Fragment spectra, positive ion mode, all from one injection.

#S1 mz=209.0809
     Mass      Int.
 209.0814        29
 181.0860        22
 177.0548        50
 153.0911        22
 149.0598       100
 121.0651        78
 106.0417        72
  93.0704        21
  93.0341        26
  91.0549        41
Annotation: Ion formula C11H13O4+; adduct and structure open. Confidence 1.00. Collision energy 27.5.
Peaks:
- 91.0549 C7H7+
- 93.0341 C6H5O+
- 93.0704 C7H9+
- 106.0417 C7H6O+•
- 121.0651 C8H9O+
- 149.0598 C9H9O2+
- 153.0911 C9H13O2+
- 177.0548 C10H9O3+
- 181.0860 C10H13O3+
- 209.0814 C11H13O4+ precursor

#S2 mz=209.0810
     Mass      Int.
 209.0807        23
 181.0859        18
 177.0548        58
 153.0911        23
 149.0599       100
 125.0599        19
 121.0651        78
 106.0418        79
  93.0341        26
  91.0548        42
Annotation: Ion formula C11H13O4+; adduct and structure open. Confidence 1.00. Collision energy 27.5.
Peaks:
- 91.0548 C7H7+
- 93.0341 C6H5O+
- 106.0418 C7H6O+•
- 121.0651 C8H9O+
- 125.0599 C7H9O2+
- 149.0599 C9H9O2+
- 153.0911 C9H13O2+
- 177.0548 C10H9O3+
- 181.0859 C10H13O3+
- 209.0807 C11H13O4+ precursor

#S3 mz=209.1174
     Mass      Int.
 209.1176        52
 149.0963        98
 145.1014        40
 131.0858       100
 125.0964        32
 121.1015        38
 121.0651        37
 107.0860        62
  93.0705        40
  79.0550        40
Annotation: Ion formula C12H17O3+; adduct and structure open. Confidence 1.00. Collision energy 27.5.
Peaks:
- 79.0550 C6H7+
- 93.0705 C7H9+
- 107.0860 C8H11+
- 121.0651 C8H9O+
- 121.1015 C9H13+
- 125.0964 C8H13O+
- 131.0858 C10H11+
- 145.1014 C11H13+
- 149.0963 C10H13O+
- 209.1176 C12H17O3+ precursor

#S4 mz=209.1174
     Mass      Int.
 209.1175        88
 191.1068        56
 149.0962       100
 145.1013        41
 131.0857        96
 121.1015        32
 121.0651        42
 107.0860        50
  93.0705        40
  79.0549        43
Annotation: Ion formula C12H17O3+; adduct and structure open. Confidence 1.00. Collision energy 27.5.
Peaks:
- 79.0549 C6H7+
- 93.0705 C7H9+
- 107.0860 C8H11+
- 121.0651 C8H9O+
- 121.1015 C9H13+
- 131.0857 C10H11+
- 145.1013 C11H13+
- 149.0962 C10H13O+
- 191.1068 C12H15O2+
- 209.1175 C12H17O3+ precursor

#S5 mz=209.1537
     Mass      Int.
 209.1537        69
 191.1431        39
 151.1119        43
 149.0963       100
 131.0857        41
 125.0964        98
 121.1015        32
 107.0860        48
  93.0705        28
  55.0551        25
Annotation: Ion formula C13H21O2+; adduct and structure open. Confidence 1.00. Collision energy 27.5.
Peaks:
- 55.0551 C4H7+
- 93.0705 C7H9+
- 107.0860 C8H11+
- 121.1015 C9H13+
- 125.0964 C8H13O+
- 131.0857 C10H11+
- 149.0963 C10H13O+
- 151.1119 C10H15O+
- 191.1431 C13H19O+
- 209.1537 C13H21O2+ precursor

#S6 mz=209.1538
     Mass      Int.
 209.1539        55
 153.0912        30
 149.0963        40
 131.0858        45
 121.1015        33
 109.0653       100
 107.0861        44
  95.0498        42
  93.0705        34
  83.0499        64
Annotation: Ion formula C13H21O2+; adduct and structure open. Confidence 1.00. Collision energy 27.5.
Peaks:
- 83.0499 C5H7O+
- 93.0705 C7H9+
- 95.0498 C6H7O+
- 107.0861 C8H11+
- 109.0653 C7H9O+
- 121.1015 C9H13+
- 131.0858 C10H11+
- 149.0963 C10H13O+
- 153.0912 C9H13O2+
- 209.1539 C13H21O2+ precursor

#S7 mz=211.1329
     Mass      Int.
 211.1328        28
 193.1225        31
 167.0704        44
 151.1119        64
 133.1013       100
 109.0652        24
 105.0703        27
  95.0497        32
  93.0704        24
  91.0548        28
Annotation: Jasmonic acid, C12H18O3, [M+H]+, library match (level 2). SMILES CCC=CCC1C(=O)CCC1CC(=O)O. Collision energy 27.5.
Peaks:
- 91.0548 C7H7+
- 93.0704 C7H9+
- 95.0497 C6H7O+
- 105.0703 C8H9+
- 109.0652 C7H9O+
- 133.1013 C10H13+
- 151.1119 C10H15O+ (*C1CCC(=O)C1CC=CCC)
- 193.1225 C12H17O2+
- 211.1328 C12H19O3+ precursor

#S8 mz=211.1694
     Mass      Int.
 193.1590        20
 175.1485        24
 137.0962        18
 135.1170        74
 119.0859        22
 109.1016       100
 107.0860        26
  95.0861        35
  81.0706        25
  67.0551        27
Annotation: Ion formula C13H23O2+; adduct and structure open. Confidence 1.00. Collision energy 27.5.
Peaks:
- 67.0551 C5H7+
- 81.0706 C6H9+
- 95.0861 C7H11+
- 107.0860 C8H11+
- 109.1016 C8H13+
- 135.1170 C10H15+
- 137.0962 C9H13O+
- 175.1485 C13H19+
- 193.1590 C13H21O+

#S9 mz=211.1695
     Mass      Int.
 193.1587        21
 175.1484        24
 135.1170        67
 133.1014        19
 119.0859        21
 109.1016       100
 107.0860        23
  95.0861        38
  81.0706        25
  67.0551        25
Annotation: Ion formula C13H23O2+; adduct and structure open. Confidence 1.00. Collision energy 27.5.
Peaks:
- 67.0551 C5H7+
- 81.0706 C6H9+
- 95.0861 C7H11+
- 107.0860 C8H11+
- 109.1016 C8H13+
- 133.1014 C10H13+
- 135.1170 C10H15+
- 175.1484 C13H19+
- 193.1587 C13H21O+

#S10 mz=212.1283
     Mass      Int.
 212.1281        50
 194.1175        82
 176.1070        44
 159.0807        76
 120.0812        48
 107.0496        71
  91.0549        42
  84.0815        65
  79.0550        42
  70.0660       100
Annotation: Ion formula C11H18NO3+; adduct and structure open. Confidence 0.98. Collision energy 27.5.
Peaks:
- 70.0660 C4H8N+
- 79.0550 C6H7+
- 84.0815 C5H10N+
- 91.0549 C7H7+
- 107.0496 C7H7O+
- 120.0812 C8H10N+
- 159.0807 C11H11O+
- 176.1070 C11H14NO+
- 194.1175 C11H16NO2+
- 212.1281 C11H18NO3+ precursor

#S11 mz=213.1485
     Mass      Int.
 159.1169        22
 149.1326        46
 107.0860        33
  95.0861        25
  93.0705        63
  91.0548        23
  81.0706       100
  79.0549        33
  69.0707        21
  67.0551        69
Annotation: Ion formula C12H21O3+; adduct and structure open. Confidence 1.00. Collision energy 27.5.
Candidates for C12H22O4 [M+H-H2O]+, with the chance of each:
- Dodecanedioic acid, O=C(O)CCCCCCCCCCC(=O)O: 13%
- none of these: 87%
Peaks:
- 67.0551 C5H7+
- 69.0707 C5H9+
- 79.0549 C6H7+
- 81.0706 C6H9+
- 91.0548 C7H7+
- 93.0705 C7H9+
- 95.0861 C7H11+
- 107.0860 C8H11+
- 149.1326 C11H17+
- 159.1169 C12H15+

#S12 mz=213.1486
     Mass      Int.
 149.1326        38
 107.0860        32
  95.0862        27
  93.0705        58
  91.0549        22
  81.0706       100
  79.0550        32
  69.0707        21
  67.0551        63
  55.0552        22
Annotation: Ion formula C12H21O3+; adduct and structure open. Confidence 1.00. Collision energy 27.5.
Candidates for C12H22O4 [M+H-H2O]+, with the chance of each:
- Dodecanedioic acid, O=C(O)CCCCCCCCCCC(=O)O: 13%
- none of these: 87%
Peaks:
- 55.0552 C4H7+
- 67.0551 C5H7+
- 69.0707 C5H9+
- 79.0550 C6H7+
- 81.0706 C6H9+
- 91.0549 C7H7+
- 93.0705 C7H9+
- 95.0862 C7H11+
- 107.0860 C8H11+
- 149.1326 C11H17+

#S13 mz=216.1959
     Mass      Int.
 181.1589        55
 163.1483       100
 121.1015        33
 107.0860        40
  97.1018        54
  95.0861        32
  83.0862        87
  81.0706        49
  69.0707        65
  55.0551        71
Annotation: Ion formula C12H26NO2+; adduct and structure open. Confidence 1.00. Collision energy 27.5.
Peaks:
- 55.0551 C4H7+
- 69.0707 C5H9+
- 81.0706 C6H9+
- 83.0862 C6H11+
- 95.0861 C7H11+
- 97.1018 C7H13+
- 107.0860 C8H11+
- 121.1015 C9H13+
- 163.1483 C12H19+
- 181.1589 C12H21O+

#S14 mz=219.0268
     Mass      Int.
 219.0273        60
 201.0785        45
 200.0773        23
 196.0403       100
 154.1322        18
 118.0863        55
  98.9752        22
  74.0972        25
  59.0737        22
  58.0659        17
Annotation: No annotation. Collision energy 27.5.

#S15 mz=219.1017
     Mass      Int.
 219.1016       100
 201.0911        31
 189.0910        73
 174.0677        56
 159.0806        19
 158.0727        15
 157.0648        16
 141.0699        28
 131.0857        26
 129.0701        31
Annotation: Ion formula C13H15O3+; adduct and structure open. Confidence 1.00. Collision energy 27.5.
Peaks:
- 129.0701 C10H9+
- 131.0857 C10H11+
- 141.0699 C11H9+
- 157.0648 C11H9O+
- 158.0727 C11H10O+•
- 159.0806 C11H11O+
- 174.0677 C11H10O2+•
- 189.0910 C12H13O2+
- 201.0911 C13H13O2+
- 219.1016 C13H15O3+ precursor

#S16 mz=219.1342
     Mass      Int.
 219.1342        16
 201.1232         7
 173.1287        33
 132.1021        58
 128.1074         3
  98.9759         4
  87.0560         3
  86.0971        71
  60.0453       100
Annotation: Level 2: Serylleucine | C9H18N2O4 | [M+H]+ | CC(C)CC(NC(=O)C(N)CO)C(=O)O Isomers are not excluded. Collision energy 27.5.
Peaks:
- 60.0453 C2H6NO+
- 86.0971 C5H12N+
- 87.0560 C3H7N2O+
- 128.1074 C7H14NO+
- 132.1021 C6H14NO2+
- 173.1287 C8H17N2O2+
- 201.1232 C9H17N2O3+
- 219.1342 C9H19N2O4+ precursor

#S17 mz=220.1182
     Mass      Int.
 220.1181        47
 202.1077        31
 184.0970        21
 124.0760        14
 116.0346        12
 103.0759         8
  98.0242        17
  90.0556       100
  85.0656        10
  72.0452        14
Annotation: pantothenic acid, C9H17NO5, [M+H]+, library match (level 2). SMILES O=C(NCCC(=O)O)C(O)C(C)(C)CO. Collision energy 27.5.
Peaks:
- 72.0452 C3H6NO+
- 85.0656 C5H9O+
- 90.0556 C3H8NO2+
- 98.0242 C4H4NO2+
- 103.0759 C5H11O2+ (*C(O)C(C)(C)CO)
- 116.0346 C4H6NO3+ (*C(=O)NCCC(=O)O)
- 124.0760 C7H10NO+
- 184.0970 C9H14NO3+
- 202.1077 C9H16NO4+
- 220.1181 C9H18NO5+ precursor

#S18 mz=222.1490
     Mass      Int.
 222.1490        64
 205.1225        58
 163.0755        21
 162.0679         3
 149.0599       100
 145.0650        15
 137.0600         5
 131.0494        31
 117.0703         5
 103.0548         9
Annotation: Ion formula C13H20NO2+; adduct and structure open. Confidence 1.00. Collision energy 27.5.
Peaks:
- 103.0548 C8H7+
- 117.0703 C9H9+
- 137.0600 C8H9O2+
- 145.0650 C10H9O+
- 149.0599 C9H9O2+
- 163.0755 C10H11O2+
- 205.1225 C13H17O2+
- 222.1490 C13H20NO2+ precursor

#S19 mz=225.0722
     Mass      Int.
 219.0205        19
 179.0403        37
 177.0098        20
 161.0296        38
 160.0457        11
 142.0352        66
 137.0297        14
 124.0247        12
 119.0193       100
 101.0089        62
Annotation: No confident match or formula. Collision energy 27.5.

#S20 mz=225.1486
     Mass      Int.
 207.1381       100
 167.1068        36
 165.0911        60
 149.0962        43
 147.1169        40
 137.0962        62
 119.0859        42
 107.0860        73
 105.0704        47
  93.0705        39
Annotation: Ion C13H21O3+, likely [M+H]+ of C13H20O3; structure open. Confidence 0.96. Collision energy 27.5.
Peaks:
- 93.0705 C7H9+
- 105.0704 C8H9+
- 107.0860 C8H11+
- 119.0859 C9H11+
- 137.0962 C9H13O+
- 147.1169 C11H15+
- 149.0962 C10H13O+
- 165.0911 C10H13O2+
- 167.1068 C10H15O2+
- 207.1381 C13H19O2+

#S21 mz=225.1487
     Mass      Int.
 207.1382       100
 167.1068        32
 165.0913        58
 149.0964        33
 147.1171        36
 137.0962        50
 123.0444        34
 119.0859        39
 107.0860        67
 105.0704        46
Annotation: Ion C13H21O3+, likely [M+H]+ of C13H20O3; structure open. Confidence 0.96. Collision energy 27.5.
Peaks:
- 105.0704 C8H9+
- 107.0860 C8H11+
- 119.0859 C9H11+
- 123.0444 C7H7O2+
- 137.0962 C9H13O+
- 147.1171 C11H15+
- 149.0964 C10H13O+
- 165.0913 C10H13O2+
- 167.1068 C10H15O2+
- 207.1382 C13H19O2+

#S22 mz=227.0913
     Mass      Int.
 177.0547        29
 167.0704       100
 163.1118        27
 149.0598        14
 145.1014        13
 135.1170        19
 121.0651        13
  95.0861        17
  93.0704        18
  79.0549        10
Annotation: Ion C11H15O5+, likely [M+H]+ of C11H14O5; structure open. Confidence 0.92. Collision energy 27.5.
Peaks:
- 79.0549 C6H7+
- 93.0704 C7H9+
- 95.0861 C7H11+
- 121.0651 C8H9O+
- 149.0598 C9H9O2+
- 167.0704 C9H11O3+
- 177.0547 C10H9O3+

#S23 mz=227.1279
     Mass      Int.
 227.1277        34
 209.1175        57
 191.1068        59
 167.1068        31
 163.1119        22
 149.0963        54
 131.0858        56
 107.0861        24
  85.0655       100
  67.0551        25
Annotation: Formula C12H18O4, ion [M+H]+. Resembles 12-hydroxyjasmonic acid (O=C(O)CC1CCC(=O)C1CC=CCCO) but not peak for peak; possibly an isomer. Collision energy 27.5.
Peaks:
- 85.0655 C5H9O+
- 107.0861 C8H11+
- 131.0858 C10H11+
- 149.0963 C10H13O+
- 163.1119 C11H15O+
- 167.1068 C10H15O2+
- 191.1068 C12H15O2+
- 209.1175 C12H17O3+
- 227.1277 C12H19O4+ precursor

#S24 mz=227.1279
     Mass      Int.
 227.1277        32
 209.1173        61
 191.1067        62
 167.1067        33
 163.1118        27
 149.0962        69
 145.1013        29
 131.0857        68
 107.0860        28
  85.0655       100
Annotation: Level 3: C12H18O4 | [M+H]+ | 12-hydroxyjasmonic acid or isomer | O=C(O)CC1CCC(=O)C1CC=CCCO. Collision energy 27.5.
Peaks:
- 85.0655 C5H9O+
- 107.0860 C8H11+
- 131.0857 C10H11+
- 145.1013 C11H13+
- 149.0962 C10H13O+
- 163.1118 C11H15O+
- 167.1067 C10H15O2+
- 191.1067 C12H15O2+
- 209.1173 C12H17O3+
- 227.1277 C12H19O4+ precursor

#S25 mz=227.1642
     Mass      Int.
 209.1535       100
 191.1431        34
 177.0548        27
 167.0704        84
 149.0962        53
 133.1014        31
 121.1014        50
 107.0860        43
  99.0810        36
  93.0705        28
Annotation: Ion C13H23O3+, likely [M+H]+ of C13H22O3; structure open. Confidence 0.94. Collision energy 27.5.
Peaks:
- 93.0705 C7H9+
- 99.0810 C6H11O+
- 107.0860 C8H11+
- 121.1014 C9H13+
- 133.1014 C10H13+
- 149.0962 C10H13O+
- 191.1431 C13H19O+
- 209.1535 C13H21O2+

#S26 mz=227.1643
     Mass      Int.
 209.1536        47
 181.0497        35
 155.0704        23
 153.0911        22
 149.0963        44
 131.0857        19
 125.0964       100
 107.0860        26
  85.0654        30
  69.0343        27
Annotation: Ion formula C13H23O3+; adduct and structure open. Confidence 1.00. Collision energy 27.5.
Peaks:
- 69.0343 C4H5O+
- 85.0654 C5H9O+
- 107.0860 C8H11+
- 125.0964 C8H13O+
- 131.0857 C10H11+
- 149.0963 C10H13O+
- 153.0911 C9H13O2+
- 155.0704 C8H11O3+
- 209.1536 C13H21O2+

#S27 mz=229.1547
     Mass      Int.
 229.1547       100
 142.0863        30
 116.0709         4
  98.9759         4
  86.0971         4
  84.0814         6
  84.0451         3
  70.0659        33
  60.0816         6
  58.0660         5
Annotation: Ion formula C11H21N2O3+; adduct and structure open. Confidence 1.00. Collision energy 27.5.
Candidates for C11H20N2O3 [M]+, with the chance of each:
- Tmap, CC(C(=O)N1CCCC1C(=O)[O-])[N+](C)(C)C: 30%
- none of these: 70%
Peaks:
- 58.0660 C3H8N+
- 60.0816 C3H10N+
- 70.0659 C4H8N+
- 84.0451 C4H6NO+
- 84.0814 C5H10N+
- 86.0971 C5H12N+
- 116.0709 C5H10NO2+
- 142.0863 C7H12NO2+
- 229.1547 C11H21N2O3+ precursor

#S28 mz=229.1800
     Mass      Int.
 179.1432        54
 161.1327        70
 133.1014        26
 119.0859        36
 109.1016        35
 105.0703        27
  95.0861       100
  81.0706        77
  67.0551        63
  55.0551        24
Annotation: Ion C13H25O3+, likely [M+H]+ of C13H24O3; structure open. Confidence 0.95. Collision energy 27.5.
Peaks:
- 55.0551 C4H7+
- 67.0551 C5H7+
- 81.0706 C6H9+
- 95.0861 C7H11+
- 105.0703 C8H9+
- 109.1016 C8H13+
- 119.0859 C9H11+
- 133.1014 C10H13+
- 161.1327 C12H17+
- 179.1432 C12H19O+

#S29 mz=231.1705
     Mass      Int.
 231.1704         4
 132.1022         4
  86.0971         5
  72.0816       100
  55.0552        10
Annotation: Ion C11H23N2O3+, likely [M+H]+ of C11H22N2O3; structure open. Confidence 1.00. Collision energy 27.5.
Candidates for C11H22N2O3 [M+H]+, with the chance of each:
- Valylleucine, CC(C)CC(NC(=O)C(N)C(C)C)C(=O)O: 8%
- ValylIsoleucine, CCC(C)C(NC(=O)C(N)C(C)C)C(=O)O: 5%
- none of these: 87%
Peaks:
- 55.0552 C4H7+
- 72.0816 C4H10N+
- 86.0971 C5H12N+
- 231.1704 C11H23N2O3+ precursor

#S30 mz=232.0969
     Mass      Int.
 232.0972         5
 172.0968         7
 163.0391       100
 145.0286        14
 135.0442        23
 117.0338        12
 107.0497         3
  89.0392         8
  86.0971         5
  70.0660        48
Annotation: Ion C13H14NO3+, likely [M+H]+ of C13H13NO3; structure open. Confidence 0.93. Collision energy 27.5.
Candidates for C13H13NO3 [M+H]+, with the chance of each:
- O=C(C=Cc1ccc(O)c(O)c1)N1C=CCC1 (in silico): 16%
- none of these: 84%
Peaks:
- 70.0660 C4H8N+
- 89.0392 C7H5+
- 117.0338 C8H5O+
- 135.0442 C8H7O2+
- 145.0286 C9H5O2+
- 163.0391 C9H7O3+
- 232.0972 C13H14NO3+ precursor

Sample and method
Species named by the depositors: Bassia scoparia
Mass spectrometer: Q Exactive
Data set: Reference metabolome of Bassia scoparia, several tissues, redundant spectra removed
